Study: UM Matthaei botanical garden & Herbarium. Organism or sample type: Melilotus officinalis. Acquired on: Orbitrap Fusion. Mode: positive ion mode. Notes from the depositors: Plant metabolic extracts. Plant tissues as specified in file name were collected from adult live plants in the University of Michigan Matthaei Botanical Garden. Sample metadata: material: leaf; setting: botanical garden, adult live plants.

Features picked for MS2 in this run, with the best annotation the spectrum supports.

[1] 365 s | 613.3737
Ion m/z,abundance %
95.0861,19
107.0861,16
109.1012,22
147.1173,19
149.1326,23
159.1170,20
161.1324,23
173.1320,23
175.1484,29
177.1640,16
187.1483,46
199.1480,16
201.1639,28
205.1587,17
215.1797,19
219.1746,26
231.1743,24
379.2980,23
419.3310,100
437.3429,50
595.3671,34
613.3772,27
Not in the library, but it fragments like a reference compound (CC(=O)OCC1(C)C(OC(C)=O)CCC2(C)CC3CCC4C(=CC(=O)C5C(C)(C)C(OC(C)=O)CCC45C)CC3(C)CC21) offset by +13.9793 = +O -H2. So [M+H]+ of C36H52O8. Treat the relationship as a lead only.
Assigned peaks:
95.0861 C7H11+
107.0861 C8H11+
109.1012 C8H13+
147.1173 C11H15+
149.1326 C11H17+
159.1170 C12H15+
161.1324 C12H17+
173.1320 C13H17+
175.1484 C13H19+
177.1640 C13H21+
187.1483 C14H19+
199.1480 C15H19+
201.1639 C15H21+
205.1587 C14H21O+
215.1797 C16H23+
219.1746 C15H23O+
231.1743 C16H23O+
419.3310 C30H43O+
437.3429 C30H45O2+
613.3772 precursor

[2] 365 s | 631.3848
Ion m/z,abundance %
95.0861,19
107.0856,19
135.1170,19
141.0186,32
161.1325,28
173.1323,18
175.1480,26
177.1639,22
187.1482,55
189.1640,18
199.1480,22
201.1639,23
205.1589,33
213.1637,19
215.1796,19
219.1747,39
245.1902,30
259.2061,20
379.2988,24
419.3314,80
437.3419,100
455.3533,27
Composition C36H55O9+; not identified further.
Assigned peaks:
95.0861 C7H11+
107.0856 C8H11+
135.1170 C10H15+
141.0186 C6H5O4+
161.1325 C12H17+
173.1323 C13H17+
175.1480 C13H19+
177.1639 C13H21+
187.1482 C14H19+
189.1640 C14H21+
199.1480 C15H19+
201.1639 C15H21+
205.1589 C14H21O+
213.1637 C16H21+
215.1796 C16H23+
219.1747 C15H23O+
245.1902 C17H25O+
259.2061 C18H27O+
419.3314 C30H43O+
437.3419 C30H45O2+
455.3533 C30H47O3+

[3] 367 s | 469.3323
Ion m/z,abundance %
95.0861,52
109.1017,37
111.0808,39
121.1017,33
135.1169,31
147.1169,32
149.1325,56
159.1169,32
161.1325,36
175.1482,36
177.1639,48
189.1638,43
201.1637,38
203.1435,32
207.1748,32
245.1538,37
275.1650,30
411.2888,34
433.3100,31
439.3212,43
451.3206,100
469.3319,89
Composition C30H45O4+; not identified further. Class: Prenol lipids. May be an in-source fragment.
Assigned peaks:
95.0861 C7H11+
109.1017 C8H13+
111.0808 C7H11O+
121.1017 C9H13+
135.1169 C10H15+
147.1169 C11H15+
149.1325 C11H17+
159.1169 C12H15+
161.1325 C12H17+
175.1482 C13H19+
177.1639 C13H21+
189.1638 C14H21+
201.1637 C15H21+
203.1435 C14H19O+
207.1748 C14H23O+
245.1538 C16H21O2+
275.1650 C17H23O3+
433.3100 C30H41O2+ loss of 2 H2O
439.3212 C29H43O3+ loss of CH2O
451.3206 C30H43O3+ loss of H2O
469.3319 precursor

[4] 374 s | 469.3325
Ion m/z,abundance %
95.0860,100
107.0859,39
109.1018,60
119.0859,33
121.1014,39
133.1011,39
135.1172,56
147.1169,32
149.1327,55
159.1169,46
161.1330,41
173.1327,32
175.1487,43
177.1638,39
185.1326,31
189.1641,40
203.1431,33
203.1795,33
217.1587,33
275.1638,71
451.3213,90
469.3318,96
Composition C30H45O4+; not identified further. May be an in-source fragment.
Assigned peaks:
95.0860 C7H11+
107.0859 C8H11+
109.1018 C8H13+
119.0859 C9H11+
121.1014 C9H13+
133.1011 C10H13+
135.1172 C10H15+
147.1169 C11H15+
149.1327 C11H17+
159.1169 C12H15+
161.1330 C12H17+
173.1327 C13H17+
175.1487 C13H19+
177.1638 C13H21+
185.1326 C14H17+
189.1641 C14H21+
203.1431 C14H19O+
203.1795 C15H23+
217.1587 C15H21O+
451.3213 C30H43O3+ loss of H2O
469.3318 precursor

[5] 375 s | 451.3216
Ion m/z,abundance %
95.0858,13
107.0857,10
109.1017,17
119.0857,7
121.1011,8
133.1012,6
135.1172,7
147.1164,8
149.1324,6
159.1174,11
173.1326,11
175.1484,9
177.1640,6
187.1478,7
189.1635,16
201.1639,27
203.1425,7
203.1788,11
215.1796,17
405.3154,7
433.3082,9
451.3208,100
Level 3: related to the [M+H-H2O]+ ion of 3-Hydroxy-11-ursen-28,13-olide, CC1CCC23CCC4(C)C5(C)CCC6C(C)(C)C(O)CCC6(C)C5C=CC4(OC2=O)C3C1C, with +O -H2 (+13.9793 Da). Ion formula C30H43O3+. The formula is firmer than the structure. Co-elutes with 4, which gives this ion as a fragment: possibly formed in the source.
Assigned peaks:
95.0858 C7H11+
107.0857 C8H11+
109.1017 C8H13+
119.0857 C9H11+
121.1011 C9H13+
133.1012 C10H13+
135.1172 C10H15+
147.1164 C11H15+
149.1324 C11H17+
159.1174 C12H15+
173.1326 C13H17+
175.1484 C13H19+
177.1640 C13H21+
187.1478 C14H19+
189.1635 C14H21+
201.1639 C15H21+
215.1796 C16H23+
405.3154 C29H41O+ loss of CH2O2
451.3208 precursor

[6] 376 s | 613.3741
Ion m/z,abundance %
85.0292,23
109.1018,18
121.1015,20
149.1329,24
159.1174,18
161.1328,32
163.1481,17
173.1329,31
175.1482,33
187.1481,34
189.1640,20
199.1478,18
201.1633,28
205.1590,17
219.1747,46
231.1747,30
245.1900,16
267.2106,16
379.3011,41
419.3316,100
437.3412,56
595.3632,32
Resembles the [M+H]+ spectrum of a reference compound (CC(=O)OCC1(C)C(OC(C)=O)CCC2(C)CC3CCC4=C(CC(=O)C5C4(C)CCC(OC(C)=O)C5(C)C)CC3(C)CC21, m/z 599.3942); the precursor differs by +O -H2. Likely C36H52O8, observed as [M+H]+. The link is tentative.
Assigned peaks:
85.0292 C4H5O2+
109.1018 C8H13+
121.1015 C9H13+
149.1329 C11H17+
159.1174 C12H15+
161.1328 C12H17+
163.1481 C12H19+
173.1329 C13H17+
175.1482 C13H19+
187.1481 C14H19+
189.1640 C14H21+
199.1478 C15H19+
201.1633 C15H21+
205.1590 C14H21O+
219.1747 C15H23O+
231.1747 C16H23O+
419.3316 C30H43O+
437.3412 C30H45O2+
595.3632 C36H51O7+ loss of H2O

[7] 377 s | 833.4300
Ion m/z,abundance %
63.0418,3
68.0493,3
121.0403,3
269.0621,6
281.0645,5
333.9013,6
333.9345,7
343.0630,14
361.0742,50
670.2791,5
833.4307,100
C42H66NaO15+; most likely C42H66O15 as [M+Na]+. No structure assigned.
Assigned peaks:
281.0645 C11H14NaO7+
361.0742 C12H18NaO11+
833.4307 precursor
Chance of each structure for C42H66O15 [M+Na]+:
CC1(C)CCC2(C(=O)O)CCC3(C)C(=CCC4C5(C)CCC(OC6OC(C(=O)O)C(O)C(O)C6OC6OC(CO)C(O)C(O)C6O)C(C)(CO)C5CCC43C)C2C1, p=0.14
Azukisaponin III, CC1(C(=O)O)CCC2(C)CCC3(C)C(=CCC4C5(C)CCC(OC6OC(C(=O)O)C(O)C(O)C6OC6OC(CO)C(O)C(O)C6O)C(C)(CO)C5CCC43C)C2C1, p=0.12
CC1(C)CCC2(C(=O)O)C(O)CC3(C)C(=CCC4C5(C)CCC(OC6OC(C(=O)O)C(O)(C7OC(CO)C(O)C(O)C7O)C(O)C6O)C(C)(C)C5CCC43C)C2C1, p=0.04
other, p=0.70

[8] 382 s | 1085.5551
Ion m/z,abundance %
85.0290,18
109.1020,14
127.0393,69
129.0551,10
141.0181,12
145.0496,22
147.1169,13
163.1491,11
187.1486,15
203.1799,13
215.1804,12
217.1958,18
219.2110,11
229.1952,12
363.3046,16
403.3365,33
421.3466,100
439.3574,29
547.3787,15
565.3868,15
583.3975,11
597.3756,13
Composition C54H85O22+; not identified further.
Assigned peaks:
85.0290 C4H5O2+
109.1020 C8H13+
127.0393 C6H7O3+
129.0551 C6H9O3+
141.0181 C6H5O4+
145.0496 C6H9O4+
147.1169 C11H15+
163.1491 C12H19+
187.1486 C14H19+
203.1799 C15H23+
215.1804 C16H23+
217.1958 C16H25+
219.2110 C16H27+
229.1952 C17H25+
363.3046 C27H39+
403.3365 C30H43+
421.3466 C30H45O+
439.3574 C30H47O2+

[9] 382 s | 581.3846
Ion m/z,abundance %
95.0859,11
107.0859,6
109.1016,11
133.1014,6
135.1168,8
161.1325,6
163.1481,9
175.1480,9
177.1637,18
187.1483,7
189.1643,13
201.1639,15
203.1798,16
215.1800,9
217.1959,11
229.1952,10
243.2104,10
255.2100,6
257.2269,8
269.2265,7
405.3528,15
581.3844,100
Ion formula probably C36H53O6+.
Assigned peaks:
95.0859 C7H11+
107.0859 C8H11+
109.1016 C8H13+
133.1014 C10H13+
135.1168 C10H15+
161.1325 C12H17+
163.1481 C12H19+
175.1480 C13H19+
177.1637 C13H21+
187.1483 C14H19+
189.1643 C14H21+
201.1639 C15H21+
203.1798 C15H23+
215.1800 C16H23+
217.1959 C16H25+
229.1952 C17H25+
243.2104 C18H27+
257.2269 C19H29+
269.2265 C20H29+
405.3528 C30H45+
581.3844 precursor

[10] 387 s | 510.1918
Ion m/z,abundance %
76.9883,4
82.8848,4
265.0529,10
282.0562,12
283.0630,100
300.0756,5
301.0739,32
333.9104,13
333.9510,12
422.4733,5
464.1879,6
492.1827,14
Level 4: C31H28NO6+.
Assigned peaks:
301.0739 C19H11NO3+•
464.1879 C30H26NO4+ loss of CH2O2
492.1827 C31H26NO5+ loss of H2O

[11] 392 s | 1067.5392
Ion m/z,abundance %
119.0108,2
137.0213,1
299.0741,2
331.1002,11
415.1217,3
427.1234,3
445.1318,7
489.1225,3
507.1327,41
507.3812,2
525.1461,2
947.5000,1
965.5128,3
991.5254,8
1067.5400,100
C52H84NaO21+; most likely C52H84O21 as [M+Na]+. No structure assigned.
Assigned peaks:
331.1002 C12H20NaO9+
415.1217 C16H24NaO11+
445.1318 C17H26NaO12+
489.1225 C18H26NaO14+
507.1327 C18H28NaO15+
507.3812 C32H52NaO3+
1067.5400 precursor

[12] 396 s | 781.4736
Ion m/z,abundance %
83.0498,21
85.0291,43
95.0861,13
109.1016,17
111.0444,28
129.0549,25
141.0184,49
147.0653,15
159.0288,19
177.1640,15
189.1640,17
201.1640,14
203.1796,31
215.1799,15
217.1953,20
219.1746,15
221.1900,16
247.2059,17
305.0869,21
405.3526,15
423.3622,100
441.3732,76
C42H69O13+; most likely C42H68O13 as [M+H]+. No structure assigned. Class: Prenol lipids.
Assigned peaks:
83.0498 C5H7O+
85.0291 C4H5O2+
95.0861 C7H11+
109.1016 C8H13+
111.0444 C6H7O2+
129.0549 C6H9O3+
141.0184 C6H5O4+
147.0653 C6H11O4+
159.0288 C6H7O5+
177.1640 C13H21+
189.1640 C14H21+
201.1640 C15H21+
203.1796 C15H23+
215.1799 C16H23+
217.1953 C16H25+
219.1746 C15H23O+
221.1900 C15H25O+
247.2059 C17H27O+
305.0869 C12H17O9+
405.3526 C30H45+
423.3622 C30H47O+
441.3732 C30H49O2+

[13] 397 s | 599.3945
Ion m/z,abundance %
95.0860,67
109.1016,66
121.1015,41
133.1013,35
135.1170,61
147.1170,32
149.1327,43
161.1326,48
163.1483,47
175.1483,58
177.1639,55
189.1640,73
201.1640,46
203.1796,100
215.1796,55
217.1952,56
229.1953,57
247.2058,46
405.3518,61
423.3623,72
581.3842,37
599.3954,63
Composition C36H55O7+; not identified further.
Assigned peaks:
95.0860 C7H11+
109.1016 C8H13+
121.1015 C9H13+
133.1013 C10H13+
135.1170 C10H15+
147.1170 C11H15+
149.1327 C11H17+
161.1326 C12H17+
163.1483 C12H19+
175.1483 C13H19+
177.1639 C13H21+
189.1640 C14H21+
201.1640 C15H21+
203.1796 C15H23+
215.1796 C16H23+
217.1952 C16H25+
229.1953 C17H25+
247.2058 C17H27O+
405.3518 C30H45+
423.3623 C30H47O+
581.3842 C36H53O6+ loss of H2O
599.3954 precursor

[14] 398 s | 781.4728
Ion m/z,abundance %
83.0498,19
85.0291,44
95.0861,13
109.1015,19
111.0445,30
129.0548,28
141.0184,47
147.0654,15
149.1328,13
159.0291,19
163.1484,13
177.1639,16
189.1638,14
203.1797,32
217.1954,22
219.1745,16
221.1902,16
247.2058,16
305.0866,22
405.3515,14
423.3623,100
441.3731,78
C42H69O13+; most likely C42H68O13 as [M+H]+. No structure assigned. Class: Prenol lipids.
Assigned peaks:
83.0498 C5H7O+
85.0291 C4H5O2+
95.0861 C7H11+
109.1015 C8H13+
111.0445 C6H7O2+
129.0548 C6H9O3+
141.0184 C6H5O4+
147.0654 C6H11O4+
149.1328 C11H17+
159.0291 C6H7O5+
163.1484 C12H19+
177.1639 C13H21+
189.1638 C14H21+
203.1797 C15H23+
217.1954 C16H25+
219.1745 C15H23O+
221.1902 C15H25O+
247.2058 C17H27O+
305.0866 C12H17O9+
405.3515 C30H45+
423.3623 C30H47O+
441.3731 C30H49O2+

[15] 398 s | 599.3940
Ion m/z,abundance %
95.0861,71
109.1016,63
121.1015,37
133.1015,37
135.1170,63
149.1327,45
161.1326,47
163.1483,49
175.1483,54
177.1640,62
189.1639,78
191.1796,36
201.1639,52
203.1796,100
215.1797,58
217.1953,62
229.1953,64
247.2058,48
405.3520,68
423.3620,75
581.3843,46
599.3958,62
Composition C36H55O7+; not identified further.
Assigned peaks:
95.0861 C7H11+
109.1016 C8H13+
121.1015 C9H13+
133.1015 C10H13+
135.1170 C10H15+
149.1327 C11H17+
161.1326 C12H17+
163.1483 C12H19+
175.1483 C13H19+
177.1640 C13H21+
189.1639 C14H21+
191.1796 C14H23+
201.1639 C15H21+
203.1796 C15H23+
215.1797 C16H23+
217.1953 C16H25+
229.1953 C17H25+
247.2058 C17H27O+
405.3520 C30H45+
423.3620 C30H47O+
581.3843 C36H53O6+ loss of H2O
599.3958 precursor

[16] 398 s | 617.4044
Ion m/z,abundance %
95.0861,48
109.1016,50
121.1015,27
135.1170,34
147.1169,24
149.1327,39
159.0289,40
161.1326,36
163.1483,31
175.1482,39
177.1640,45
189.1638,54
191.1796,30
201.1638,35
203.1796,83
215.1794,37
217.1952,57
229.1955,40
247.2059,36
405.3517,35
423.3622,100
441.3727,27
Level 3: related to the [M+H]+ ion of a known compound, CC(=O)OCC1(C)C(OC(C)=O)CCC2(C)CC3CCC4C(=CC(=O)C5C(C)(C)C(OC(C)=O)CCC45C)CC3(C)CC21, with +H2O (+18.0106 Da). That gives C36H57O8+. Likely change: water added: a hydrated form, or a less dehydrated ion of the same compound. Treat the relationship as a lead only.
Assigned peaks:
95.0861 C7H11+
109.1016 C8H13+
121.1015 C9H13+
135.1170 C10H15+
147.1169 C11H15+
149.1327 C11H17+
159.0289 C6H7O5+
161.1326 C12H17+
163.1483 C12H19+
175.1482 C13H19+
177.1640 C13H21+
189.1638 C14H21+
191.1796 C14H23+
201.1638 C15H21+
203.1796 C15H23+
215.1794 C16H23+
217.1952 C16H25+
229.1955 C17H25+
247.2059 C17H27O+
405.3517 C30H45+
423.3622 C30H47O+
441.3727 C30H49O2+

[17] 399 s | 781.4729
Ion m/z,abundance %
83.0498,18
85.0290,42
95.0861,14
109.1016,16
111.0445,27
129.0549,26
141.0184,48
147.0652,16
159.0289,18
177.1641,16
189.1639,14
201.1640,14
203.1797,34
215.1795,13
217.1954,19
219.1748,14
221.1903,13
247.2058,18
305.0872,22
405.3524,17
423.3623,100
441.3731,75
C42H69O13+; most likely C42H68O13 as [M+H]+. No structure assigned. Class: Prenol lipids.
Assigned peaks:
83.0498 C5H7O+
85.0290 C4H5O2+
95.0861 C7H11+
109.1016 C8H13+
111.0445 C6H7O2+
129.0549 C6H9O3+
141.0184 C6H5O4+
147.0652 C6H11O4+
159.0289 C6H7O5+
177.1641 C13H21+
189.1639 C14H21+
201.1640 C15H21+
203.1797 C15H23+
215.1795 C16H23+
217.1954 C16H25+
219.1748 C15H23O+
221.1903 C15H25O+
247.2058 C17H27O+
305.0872 C12H17O9+
405.3524 C30H45+
423.3623 C30H47O+
441.3731 C30H49O2+

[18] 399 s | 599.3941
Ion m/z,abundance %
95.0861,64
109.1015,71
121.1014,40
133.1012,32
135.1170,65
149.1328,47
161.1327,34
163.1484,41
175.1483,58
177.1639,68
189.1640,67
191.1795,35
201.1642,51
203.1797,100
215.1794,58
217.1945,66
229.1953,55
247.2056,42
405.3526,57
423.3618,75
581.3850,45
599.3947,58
Composition C36H55O7+; not identified further.
Assigned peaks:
95.0861 C7H11+
109.1015 C8H13+
121.1014 C9H13+
133.1012 C10H13+
135.1170 C10H15+
149.1328 C11H17+
161.1327 C12H17+
163.1484 C12H19+
175.1483 C13H19+
177.1639 C13H21+
189.1640 C14H21+
191.1795 C14H23+
201.1642 C15H21+
203.1797 C15H23+
215.1794 C16H23+
229.1953 C17H25+
247.2056 C17H27O+
405.3526 C30H45+
423.3618 C30H47O+
581.3850 C36H53O6+ loss of H2O
599.3947 precursor

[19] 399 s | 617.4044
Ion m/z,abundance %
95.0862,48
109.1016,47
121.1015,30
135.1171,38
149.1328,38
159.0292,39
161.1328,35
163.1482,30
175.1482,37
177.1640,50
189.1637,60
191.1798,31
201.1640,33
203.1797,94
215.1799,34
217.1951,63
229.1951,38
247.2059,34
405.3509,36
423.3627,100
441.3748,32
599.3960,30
Level 3: related to the [M+H]+ ion of a known compound, CC(=O)OCC1(C)C(OC(C)=O)CCC2(C)CC3CCC4C(=CC(=O)C5C(C)(C)C(OC(C)=O)CCC45C)CC3(C)CC21, with +H2O (+18.0106 Da). Ion formula C36H57O8+. Most simply water added: a hydrated form, or a less dehydrated ion of the same compound, position undetermined. The link is tentative.
Assigned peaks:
95.0862 C7H11+
109.1016 C8H13+
121.1015 C9H13+
135.1171 C10H15+
149.1328 C11H17+
159.0292 C6H7O5+
161.1328 C12H17+
163.1482 C12H19+
175.1482 C13H19+
177.1640 C13H21+
189.1637 C14H21+
191.1798 C14H23+
201.1640 C15H21+
203.1797 C15H23+
215.1799 C16H23+
217.1951 C16H25+
229.1951 C17H25+
247.2059 C17H27O+
423.3627 C30H47O+
441.3748 C30H49O2+
599.3960 C36H55O7+ loss of H2O

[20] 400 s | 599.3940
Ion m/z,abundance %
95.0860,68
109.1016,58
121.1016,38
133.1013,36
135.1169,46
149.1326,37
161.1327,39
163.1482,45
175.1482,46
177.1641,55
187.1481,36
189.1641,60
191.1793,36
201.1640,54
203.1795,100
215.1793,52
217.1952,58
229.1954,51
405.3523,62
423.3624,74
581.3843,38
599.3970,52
Composition C36H55O7+; not identified further.
Assigned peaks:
95.0860 C7H11+
109.1016 C8H13+
121.1016 C9H13+
133.1013 C10H13+
135.1169 C10H15+
149.1326 C11H17+
161.1327 C12H17+
163.1482 C12H19+
175.1482 C13H19+
177.1641 C13H21+
187.1481 C14H19+
189.1641 C14H21+
191.1793 C14H23+
201.1640 C15H21+
203.1795 C15H23+
215.1793 C16H23+
217.1952 C16H25+
229.1954 C17H25+
405.3523 C30H45+
423.3624 C30H47O+
581.3843 C36H53O6+ loss of H2O
599.3970 precursor

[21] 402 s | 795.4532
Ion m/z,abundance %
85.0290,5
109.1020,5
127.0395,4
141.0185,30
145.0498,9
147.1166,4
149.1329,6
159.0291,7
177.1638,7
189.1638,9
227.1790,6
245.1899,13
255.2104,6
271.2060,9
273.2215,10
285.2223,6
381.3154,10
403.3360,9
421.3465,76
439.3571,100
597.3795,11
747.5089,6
Composition C42H67O14+; not identified further.
Assigned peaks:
85.0290 C4H5O2+
109.1020 C8H13+
127.0395 C6H7O3+
141.0185 C6H5O4+
145.0498 C6H9O4+
147.1166 C11H15+
149.1329 C11H17+
159.0291 C6H7O5+
177.1638 C13H21+
189.1638 C14H21+
227.1790 C17H23+
245.1899 C17H25O+
255.2104 C19H27+
271.2060 C19H27O+
273.2215 C19H29O+
285.2223 C20H29O+
381.3154 C27H41O+
403.3360 C30H43+
421.3465 C30H45O+
439.3571 C30H47O2+
597.3795 C36H53O7+

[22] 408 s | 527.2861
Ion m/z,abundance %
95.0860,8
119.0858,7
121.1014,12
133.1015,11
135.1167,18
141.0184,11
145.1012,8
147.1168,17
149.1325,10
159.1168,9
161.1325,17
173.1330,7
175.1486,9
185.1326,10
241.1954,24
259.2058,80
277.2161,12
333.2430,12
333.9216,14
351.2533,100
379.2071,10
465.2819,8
Composition C27H43O10+; not identified further.
Assigned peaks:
95.0860 C7H11+
119.0858 C9H11+
121.1014 C9H13+
133.1015 C10H13+
135.1167 C10H15+
141.0184 C6H5O4+
145.1012 C11H13+
147.1168 C11H15+
149.1325 C11H17+
159.1168 C12H15+
161.1325 C12H17+
173.1330 C13H17+
175.1486 C13H19+
185.1326 C14H17+
241.1954 C18H25+
259.2058 C18H27O+
277.2161 C18H29O2+
333.2430 C21H33O3+
351.2533 C21H35O4+

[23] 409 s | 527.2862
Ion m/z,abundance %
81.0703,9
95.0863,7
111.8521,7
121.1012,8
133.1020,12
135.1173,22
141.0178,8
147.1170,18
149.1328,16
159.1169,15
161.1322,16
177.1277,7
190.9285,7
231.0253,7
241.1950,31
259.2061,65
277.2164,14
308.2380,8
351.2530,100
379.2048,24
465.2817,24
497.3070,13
Composition C27H43O10+; not identified further.
Assigned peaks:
81.0703 C6H9+
95.0863 C7H11+
121.1012 C9H13+
133.1020 C10H13+
135.1173 C10H15+
141.0178 C6H5O4+
147.1170 C11H15+
149.1328 C11H17+
159.1169 C12H15+
161.1322 C12H17+
177.1277 C12H17O+
241.1950 C18H25+
259.2061 C18H27O+
277.2164 C18H29O2+
351.2530 C21H35O4+

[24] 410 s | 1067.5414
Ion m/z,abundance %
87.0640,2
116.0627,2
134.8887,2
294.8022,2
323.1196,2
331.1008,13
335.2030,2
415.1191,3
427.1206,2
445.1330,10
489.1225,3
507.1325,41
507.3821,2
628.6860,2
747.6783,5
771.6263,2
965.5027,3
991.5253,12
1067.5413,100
C52H84NaO21+; most likely C52H84O21 as [M+Na]+. No structure assigned.
Assigned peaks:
331.1008 C12H20NaO9+
415.1191 C25H19O6+
445.1330 C17H26NaO12+
489.1225 C18H26NaO14+
507.1325 C18H28NaO15+
507.3821 C32H52NaO3+
1067.5413 precursor

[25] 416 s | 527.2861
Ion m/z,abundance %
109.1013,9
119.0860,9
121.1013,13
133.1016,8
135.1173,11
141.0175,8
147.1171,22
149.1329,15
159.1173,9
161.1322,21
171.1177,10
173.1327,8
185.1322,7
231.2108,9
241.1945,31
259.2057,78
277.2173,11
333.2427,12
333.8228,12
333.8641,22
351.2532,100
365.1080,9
Composition C27H43O10+; not identified further.
Assigned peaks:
109.1013 C8H13+
119.0860 C9H11+
121.1013 C9H13+
133.1016 C10H13+
135.1173 C10H15+
147.1171 C11H15+
149.1329 C11H17+
159.1173 C12H15+
161.1322 C12H17+
171.1177 C13H15+
173.1327 C13H17+
185.1322 C14H17+
231.2108 C17H27+
259.2057 C18H27O+
277.2173 C18H29O2+
333.2427 C21H33O3+
351.2532 C21H35O4+
